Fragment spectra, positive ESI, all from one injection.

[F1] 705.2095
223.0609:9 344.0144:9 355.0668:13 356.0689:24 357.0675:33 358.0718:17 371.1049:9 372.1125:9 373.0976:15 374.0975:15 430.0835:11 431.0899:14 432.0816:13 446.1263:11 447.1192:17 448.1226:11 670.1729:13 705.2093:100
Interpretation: No annotation. Retention 4.9 min.

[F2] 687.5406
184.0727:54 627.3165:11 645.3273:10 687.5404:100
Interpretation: Level 3: SM 33:2;O2 | C38H75N2O6P | [M+H]+. Retention 4.9 min.
Annotated peaks: 184.0727 C5H15NO4P+; 687.5404 precursor

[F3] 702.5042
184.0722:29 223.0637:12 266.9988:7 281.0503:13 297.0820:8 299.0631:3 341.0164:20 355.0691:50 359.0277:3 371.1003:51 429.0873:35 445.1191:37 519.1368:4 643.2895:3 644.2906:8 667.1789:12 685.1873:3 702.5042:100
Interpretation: Fragments are those of a phosphatidylcholine. Mass fits PC 30:2, C38H72NO8P, as [M+H]+. Retention 4.9 min.
Annotated peaks: 184.0722 C5H15NO4P+; 223.0637 C14H9NO2+•; 702.5042 precursor

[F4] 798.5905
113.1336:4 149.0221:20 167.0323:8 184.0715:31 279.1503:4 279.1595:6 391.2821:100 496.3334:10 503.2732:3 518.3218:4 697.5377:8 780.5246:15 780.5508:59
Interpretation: Not annotated. Retention 5.1 min.

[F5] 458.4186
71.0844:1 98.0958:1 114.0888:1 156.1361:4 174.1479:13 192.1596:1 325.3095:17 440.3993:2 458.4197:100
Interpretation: C27H56NO4+; most likely C27H55NO4 as [M+H]+. No structure assigned. Retention 5.2 min.
Annotated peaks: 71.0844 C5H11+; 174.1479 C9H20NO2+; 325.3095 C21H41O2+; 458.4197 precursor
Structure candidates for C27H55NO4 [M+H]+, most likely first: CCCCCCCCCCCCCCCCCC(=O)OC(C)CN(CC(C)O)CC(C)O (in silico) (0.10); other (0.90)

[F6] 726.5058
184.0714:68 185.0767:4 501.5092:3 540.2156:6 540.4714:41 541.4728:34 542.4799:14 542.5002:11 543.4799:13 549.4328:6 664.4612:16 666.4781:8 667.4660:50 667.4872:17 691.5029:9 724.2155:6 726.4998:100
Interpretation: [M+H]+ of PC 32:4, C40H72NO8P (rule-based lipid annotation). Retention 5.3 min.
Annotated peaks: 184.0714 C9H12O4+•; 541.4728 C33H66O3P+; 667.4660 C38H68O7P+ loss of C2H5NO; 726.4998 precursor

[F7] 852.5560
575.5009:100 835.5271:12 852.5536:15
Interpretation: C43H83NO13P+; most likely C43H79O13P as [M+NH4]+. No structure assigned. Class: Glycerophospholipids. Retention 5.3 min.
Annotated peaks: 575.5009 C37H67O4+; 835.5271 C43H80O13P+ loss of NH3; 852.5536 precursor

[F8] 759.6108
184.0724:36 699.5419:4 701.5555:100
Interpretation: Unknown. Retention 5.4 min.

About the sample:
Organism or sample type: Homo sapiens
Time: visit 3
Material: plasma
Clinical group: metabolic syndrome
Title: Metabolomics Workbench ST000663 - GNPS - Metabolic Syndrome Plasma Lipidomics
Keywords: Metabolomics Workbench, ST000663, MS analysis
